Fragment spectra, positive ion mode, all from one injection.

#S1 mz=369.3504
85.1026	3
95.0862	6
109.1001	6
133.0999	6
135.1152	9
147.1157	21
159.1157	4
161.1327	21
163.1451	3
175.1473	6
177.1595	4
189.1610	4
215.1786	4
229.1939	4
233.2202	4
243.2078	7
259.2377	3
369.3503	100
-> Composition C27H45+; not identified further. Eluted at 798 s.
Fragment ions: 109.1001 C8H13+ | 133.0999 C10H13+ | 135.1152 C10H15+ | 147.1157 C11H15+ | 159.1157 C12H15+ | 175.1473 C13H19+ loss of C14H26 | 215.1786 C16H23+ loss of C11H22 | 229.1939 C17H25+ loss of C10H20 | 243.2078 C18H27+ loss of C9H18 | 369.3503 C27H45+ (precursor)

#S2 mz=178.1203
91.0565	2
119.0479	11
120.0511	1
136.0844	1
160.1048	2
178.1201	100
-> Composition C11H16NO+; not identified further. Eluted at 879 s.
Fragment ions: 119.0479 C8H7O+ loss of C3H9N | 178.1201 C11H16NO+ (precursor)

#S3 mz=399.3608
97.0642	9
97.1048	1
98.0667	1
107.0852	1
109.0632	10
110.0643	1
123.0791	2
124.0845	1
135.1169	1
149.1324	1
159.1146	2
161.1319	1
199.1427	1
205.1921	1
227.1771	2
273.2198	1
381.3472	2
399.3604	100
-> Ion C28H47O+, likely [M+H]+ of C28H46O; structure open. Likely class: Steroids and steroid derivatives. Eluted at 803 s.
Fragment ions: 97.0642 C6H9O+ | 107.0852 C8H11+ | 109.0632 C7H9O+ | 123.0791 C8H11O+ | 135.1169 C10H15+ | 149.1324 C11H17+ | 159.1146 C12H15+ | 161.1319 C12H17+ | 205.1921 C15H25+ loss of C13H22O | 227.1771 C17H23+ loss of C11H24O | 273.2198 C19H29O+ loss of C9H18 | 381.3472 C28H45+ loss of H2O | 399.3604 C28H47O+ (precursor)
Chance of each structure for C28H46O [M+H]+: campest-4-en-3-one, CC(C)C(C)CCC(C)C1CCC2C3CCC4=CC(=O)CCC4(C)C3CCC12C 0.48 | CCC(C)CCCC(C)C1CCC2C3CCC4=CC(=O)CCC4(C)C3CCC12C 0.10 | CCC(CCCC1CCC2C3CCC4=CC(=O)CCC4(C)C3CCC12C)C(C)C 0.04 | CC(C)CCCC(C)C1CCC2C3C(C)CC4=CC(=O)CCC4(C)C3CCC12C 0.04 | CC(C)CCCC(C)C1CCC2C3CC(C)C4=CC(=O)CCC4(C)C3CCC12C 0.04 | none of these 0.30

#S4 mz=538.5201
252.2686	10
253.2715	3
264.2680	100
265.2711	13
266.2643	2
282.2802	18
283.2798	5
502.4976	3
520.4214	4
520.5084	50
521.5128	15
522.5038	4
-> Cer 18:1;O2/16:0, C34H67NO3, [M+H]+; ceramide by its class-specific fragments. Eluted at 832 s.
Fragment ions: 252.2686 C17H34N+ | 264.2680 C18H34N+ | 520.5084 C34H66NO2+ loss of H2O

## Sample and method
Organism: Mus musculus
Instrument: maXis
Treatment: normal chow diet
Method: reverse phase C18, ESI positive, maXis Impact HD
Material: feces
Genotype: wild type
Antibiotics: none
Time: 6 months
Strain: C57Bl/6
Extract: ethanol-water (9:1)
Data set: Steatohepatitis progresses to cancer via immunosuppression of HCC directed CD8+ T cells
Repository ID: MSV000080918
